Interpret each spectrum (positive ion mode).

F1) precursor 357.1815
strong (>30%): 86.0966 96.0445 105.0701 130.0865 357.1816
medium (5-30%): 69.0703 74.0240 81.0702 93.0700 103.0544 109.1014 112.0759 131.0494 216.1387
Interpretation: Ion C20H25N2O4+; neutral C20H24N2O4, RDBE 10; structure open. Retention 169 s.

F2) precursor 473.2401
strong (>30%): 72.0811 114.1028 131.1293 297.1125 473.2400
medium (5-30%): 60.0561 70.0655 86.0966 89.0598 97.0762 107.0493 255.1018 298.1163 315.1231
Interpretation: Ion C24H33N4O6+, likely [M+H]+ of C24H32N4O6; structure open. Estimated probability 0.93. Retention 163 s.

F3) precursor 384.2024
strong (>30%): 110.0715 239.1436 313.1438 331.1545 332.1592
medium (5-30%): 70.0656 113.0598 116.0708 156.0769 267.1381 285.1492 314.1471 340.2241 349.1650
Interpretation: Fragments: 349.1650 C19H25O6+, 331.1545 C19H23O5+, 313.1438 C19H21O4+, 285.1492 C18H21O3+, 267.1381 C18H19O2+, 239.1436 C17H19O+. The ion is C19H30NO7+. Estimated probability 0.91. Retention 107 s.

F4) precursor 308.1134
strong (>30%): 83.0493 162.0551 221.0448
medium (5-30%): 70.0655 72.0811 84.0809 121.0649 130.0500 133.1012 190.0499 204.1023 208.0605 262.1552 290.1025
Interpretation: Ion C15H18NO6+, likely [M+H]+ of C15H17NO6; structure open. Estimated probability 0.92. Retention 123 s.

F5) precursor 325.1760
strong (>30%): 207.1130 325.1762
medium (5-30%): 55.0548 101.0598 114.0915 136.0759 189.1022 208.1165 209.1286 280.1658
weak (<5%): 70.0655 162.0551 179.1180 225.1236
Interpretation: Ion C16H25N2O5+; neutral C16H24N2O5, RDBE 6; structure open. Retention 117 s.

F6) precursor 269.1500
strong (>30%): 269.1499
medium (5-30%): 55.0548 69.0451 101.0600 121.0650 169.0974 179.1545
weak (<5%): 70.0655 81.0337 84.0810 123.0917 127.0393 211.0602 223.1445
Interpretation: Fragments: 179.1545 C11H19N2+, 169.0974 C8H13N2O2+, 101.0600 C5H9O2+, 69.0451 C3H5N2+. Ion formula probably C13H21N2O4+. Estimated probability 0.70. Retention 33 s.

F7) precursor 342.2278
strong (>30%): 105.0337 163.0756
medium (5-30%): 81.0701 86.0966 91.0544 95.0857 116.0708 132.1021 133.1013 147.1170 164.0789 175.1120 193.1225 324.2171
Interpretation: Fragment formulas: 163.0756 C10H11O2+, 132.1021 C6H14NO2+, 105.0337 C7H5O+, 86.0966 C5H12N+. Ion C18H32NO5+, likely [M+H]+ of C18H31NO5; structure open. Class: Carboxylic acids and derivatives. Estimated probability 0.96. Retention 177 s.

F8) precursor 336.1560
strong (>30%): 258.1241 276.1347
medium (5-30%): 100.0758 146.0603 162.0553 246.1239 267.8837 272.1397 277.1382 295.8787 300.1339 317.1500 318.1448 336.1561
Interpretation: The ion is C16H22N3O5+. Estimated probability 0.93. Retention 72 s.

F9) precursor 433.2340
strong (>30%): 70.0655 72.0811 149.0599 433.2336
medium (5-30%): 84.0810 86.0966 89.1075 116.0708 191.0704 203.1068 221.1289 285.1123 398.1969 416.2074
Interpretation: The ion is C23H33N2O6+. Estimated probability 0.99. Retention 131 s.

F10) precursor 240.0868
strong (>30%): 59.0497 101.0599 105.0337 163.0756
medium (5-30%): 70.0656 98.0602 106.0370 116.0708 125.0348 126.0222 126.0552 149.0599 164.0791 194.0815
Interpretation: Ion formula probably C11H14NO5+. Estimated probability 0.70. Retention 51 s.

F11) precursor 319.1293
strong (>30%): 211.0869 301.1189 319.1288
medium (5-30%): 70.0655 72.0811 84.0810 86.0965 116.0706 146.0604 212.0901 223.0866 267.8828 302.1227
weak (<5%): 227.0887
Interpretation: Ion C16H19N2O5+, likely [M+H]+ of C16H18N2O5; structure open. Estimated probability 0.78. Retention 43 s.
Candidates for C16H18N2O5 [M+H]+, with the chance of each: 1-(9H-pyrido[3,4-b]indol-1-yl)pentane-1,2,3,4,5-pentol, OCC(O)C(O)C(O)C(O)c1nccc2c1[nH]c1ccccc12 (in silico), p=0.11; OCc1cc2c([nH]c3ccccc32)c(C(O)C(O)C(O)CO)n1, p=0.06; 1-(1H-perimidin-2-yl)pentane-1,2,3,4,5-pentol, OCC(O)C(O)C(O)C(O)C1=Nc2cccc3cccc(c23)N1, p=0.04; something else, p=0.79

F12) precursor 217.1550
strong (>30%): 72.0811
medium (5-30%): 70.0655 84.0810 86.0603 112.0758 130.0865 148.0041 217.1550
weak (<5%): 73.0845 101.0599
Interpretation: Ion C10H21N2O3+, likely [M+H]+ of C10H20N2O3; structure open. Class: Carboxylic acids and derivatives. Estimated probability 0.97. Retention 23 s.

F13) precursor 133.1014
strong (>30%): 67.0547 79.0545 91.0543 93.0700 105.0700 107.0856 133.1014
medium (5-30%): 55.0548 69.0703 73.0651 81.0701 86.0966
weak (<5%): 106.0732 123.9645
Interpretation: The ion is C10H13+. Estimated probability 1.00. Retention 147 s.

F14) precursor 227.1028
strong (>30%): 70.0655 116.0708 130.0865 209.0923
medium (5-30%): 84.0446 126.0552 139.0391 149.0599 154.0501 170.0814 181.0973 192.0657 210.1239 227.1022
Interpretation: The ion is C10H15N2O4+. Class: Carboxylic acids and derivatives. Estimated probability 1.00. Retention 34 s.

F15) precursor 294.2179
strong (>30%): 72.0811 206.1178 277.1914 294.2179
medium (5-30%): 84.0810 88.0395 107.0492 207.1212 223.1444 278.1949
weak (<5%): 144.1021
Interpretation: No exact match. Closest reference: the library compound, NCCCCNCCCNC(=O)C=Cc1ccccc1 ([M+H]+ 276.2070), shifted by +18.0106 (+H2O). Ion formula C16H28N3O2+. Most simply water added: a hydrated form, or a less dehydrated ion of the same compound, position undetermined. The scaffold is a hypothesis. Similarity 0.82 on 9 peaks. Retention 25 s.

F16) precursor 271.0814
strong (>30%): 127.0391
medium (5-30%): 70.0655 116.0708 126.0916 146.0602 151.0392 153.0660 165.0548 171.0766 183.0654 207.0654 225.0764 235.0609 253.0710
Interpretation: C12H15O7+ fits the precursor and fragments; [M+H]+ of C12H14O7. Structure not assigned. Retention 37 s.

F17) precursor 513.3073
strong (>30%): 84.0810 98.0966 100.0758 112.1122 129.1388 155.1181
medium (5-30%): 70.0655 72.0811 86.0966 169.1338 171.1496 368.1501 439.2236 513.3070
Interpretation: The ion is C28H41N4O5+. This ion alone may not settle the call. Estimated probability 0.92. Retention 150 s.

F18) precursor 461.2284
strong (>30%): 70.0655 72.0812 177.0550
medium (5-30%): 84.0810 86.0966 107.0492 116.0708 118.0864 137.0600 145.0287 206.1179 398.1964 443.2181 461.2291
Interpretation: The ion is C24H33N2O7+. This ion alone may not settle the call. Estimated probability 0.94. Retention 153 s.

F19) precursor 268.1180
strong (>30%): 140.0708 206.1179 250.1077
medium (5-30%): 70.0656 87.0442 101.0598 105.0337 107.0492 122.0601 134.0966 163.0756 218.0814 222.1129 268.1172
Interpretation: Ion C13H18NO5+, likely [M+H]+ of C13H17NO5; structure open. Estimated probability 0.86. Retention 46 s.

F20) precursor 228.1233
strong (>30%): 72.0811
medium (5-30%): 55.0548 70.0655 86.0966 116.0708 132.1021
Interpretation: The ion is C11H18NO4+. Class: Carboxylic acids and derivatives. Estimated probability 0.99. Retention 69 s.
Candidates for C11H17NO4 [M+H]+, with the chance of each: CC=CC=C(O)C(=O)NC(C(=O)O)C(C)C (in silico), p=0.07; CC(C)C(NCc1ccc(CO)o1)C(=O)O, p=0.04; something else, p=0.89

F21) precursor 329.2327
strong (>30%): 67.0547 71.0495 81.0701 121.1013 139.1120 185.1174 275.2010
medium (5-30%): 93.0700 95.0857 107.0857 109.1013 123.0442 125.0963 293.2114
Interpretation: Fragments: 185.1174 C10H17O3+, 139.1120 C9H15O+, 81.0701 C6H9+, 67.0547 C5H7+. Level 3: related to FA 18:2;O, with +O2 (+31.9898 Da). So [M+H]+ of C18H32O5. The formula is firmer than the structure. Retention 178 s.

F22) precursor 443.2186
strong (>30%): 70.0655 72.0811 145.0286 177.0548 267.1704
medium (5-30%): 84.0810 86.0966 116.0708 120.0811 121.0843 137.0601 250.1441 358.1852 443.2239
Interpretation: Main product ions: 267.1704 C14H23N2O3+, 177.0548 C10H9O3+, 145.0286 C9H5O2+, 72.0811 C4H10N+. The ion is C24H31N2O6+. Class: Cinnamic acids and derivatives. Estimated probability 0.98. Retention 134 s.

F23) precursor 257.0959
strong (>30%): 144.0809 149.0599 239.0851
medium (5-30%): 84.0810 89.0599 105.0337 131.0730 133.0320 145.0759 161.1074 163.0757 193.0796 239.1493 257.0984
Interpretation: The ion is C11H17N2O3S+. Estimated probability 0.97. Retention 63 s.

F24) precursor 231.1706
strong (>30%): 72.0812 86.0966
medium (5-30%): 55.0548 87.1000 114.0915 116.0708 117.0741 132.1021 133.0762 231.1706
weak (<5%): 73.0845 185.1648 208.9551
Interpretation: [M+H]+ of C11H22N2O3. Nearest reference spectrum ValylIsoleucine, CCC(C)C(NC(=O)C(N)C(C)C)C(=O)O; the fit is partial, so an isomer is as likely. The isomer Leucylvaline (CC(C)CC(N)C(=O)NC(C(=O)O)C(C)C) fits about as well. Class: Organic acids and derivatives / Carboxylic acids and derivatives. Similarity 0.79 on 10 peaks. Retention 53 s.

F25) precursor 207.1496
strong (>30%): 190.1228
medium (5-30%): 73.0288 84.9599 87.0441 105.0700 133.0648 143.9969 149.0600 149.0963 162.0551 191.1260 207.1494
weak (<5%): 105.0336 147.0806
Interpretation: The ion is C12H19N2O+. Estimated probability 0.99. Retention 96 s.

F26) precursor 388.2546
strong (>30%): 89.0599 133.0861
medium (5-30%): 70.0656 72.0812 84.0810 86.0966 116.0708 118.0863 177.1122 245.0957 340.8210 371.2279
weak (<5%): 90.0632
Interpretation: The ion is C16H38NO9+. Class: Organooxygen compounds. Estimated probability 0.99. Retention 137 s.

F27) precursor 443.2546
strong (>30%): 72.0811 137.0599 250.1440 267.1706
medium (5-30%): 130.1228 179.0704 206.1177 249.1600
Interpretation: Ion formula probably C25H35N2O5+. Estimated probability 0.82. Retention 175 s.

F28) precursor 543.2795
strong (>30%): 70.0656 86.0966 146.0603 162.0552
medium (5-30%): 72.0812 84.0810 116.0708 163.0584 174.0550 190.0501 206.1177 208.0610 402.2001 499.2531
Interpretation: Ion C26H40N4NaO7+, likely [M+Na]+ of C26H40N4O7; structure open. Class: Carboxylic acids and derivatives. This ion alone may not settle the call. Estimated probability 0.92. Retention 162 s.

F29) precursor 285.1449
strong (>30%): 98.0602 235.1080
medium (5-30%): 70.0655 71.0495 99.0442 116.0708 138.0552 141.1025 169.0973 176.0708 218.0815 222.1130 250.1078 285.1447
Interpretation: Ion formula probably C13H21N2O5+. Estimated probability 0.59. Retention 30 s.

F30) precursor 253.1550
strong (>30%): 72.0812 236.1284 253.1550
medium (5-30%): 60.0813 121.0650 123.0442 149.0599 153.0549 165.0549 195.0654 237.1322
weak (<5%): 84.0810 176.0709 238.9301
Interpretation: The ion is C13H21N2O3+. Class: Phenols. Estimated probability 1.00. Retention 29 s.

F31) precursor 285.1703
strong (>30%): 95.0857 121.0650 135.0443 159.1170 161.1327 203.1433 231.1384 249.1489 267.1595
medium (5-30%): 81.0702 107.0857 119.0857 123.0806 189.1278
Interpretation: The ion is C15H25O5+. Estimated probability 0.99. Retention 160 s.

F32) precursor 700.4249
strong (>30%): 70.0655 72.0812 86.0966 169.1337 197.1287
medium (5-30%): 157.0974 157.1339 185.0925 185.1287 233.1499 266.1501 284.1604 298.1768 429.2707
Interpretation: Peaks explained: 169.1337 C9H17N2O+, 86.0966 C5H12N+, 72.0812 C4H10N+, 70.0655 C4H8N+. Ion C32H58N7O10+, likely [M+H]+ of C32H57N7O10; structure open. Estimated probability 0.98. Retention 166 s.

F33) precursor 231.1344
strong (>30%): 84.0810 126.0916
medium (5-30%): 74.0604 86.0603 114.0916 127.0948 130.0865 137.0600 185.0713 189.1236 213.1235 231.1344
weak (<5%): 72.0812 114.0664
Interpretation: Assigned ions: 126.0916 C7H12NO+, 84.0810 C5H10N+. Ion C10H19N2O4+, likely [M+H]+ of C10H18N2O4; structure open. Estimated probability 0.93. Retention 31 s.
Candidates for C10H18N2O4 [M+H]+, with the chance of each: N,N'-Diacetyl-lysine, CC(=O)NCCCCC(NC(C)=O)C(=O)O, p=0.19; CC(=O)NCCCCNC(=O)CCC(=O)O (in silico), p=0.10; something else, p=0.71

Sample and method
Sample origin: Mus musculus
Acquired on: Q Exactive
Study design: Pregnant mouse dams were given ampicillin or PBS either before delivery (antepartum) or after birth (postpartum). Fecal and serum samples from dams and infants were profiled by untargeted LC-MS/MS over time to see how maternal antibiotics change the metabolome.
Method: C18 positive mode DDA Q Exactive
Material: feces
Dataset: Maternal Infant Mouse Antibiotics
Keywords: antibiotics, milk
Repository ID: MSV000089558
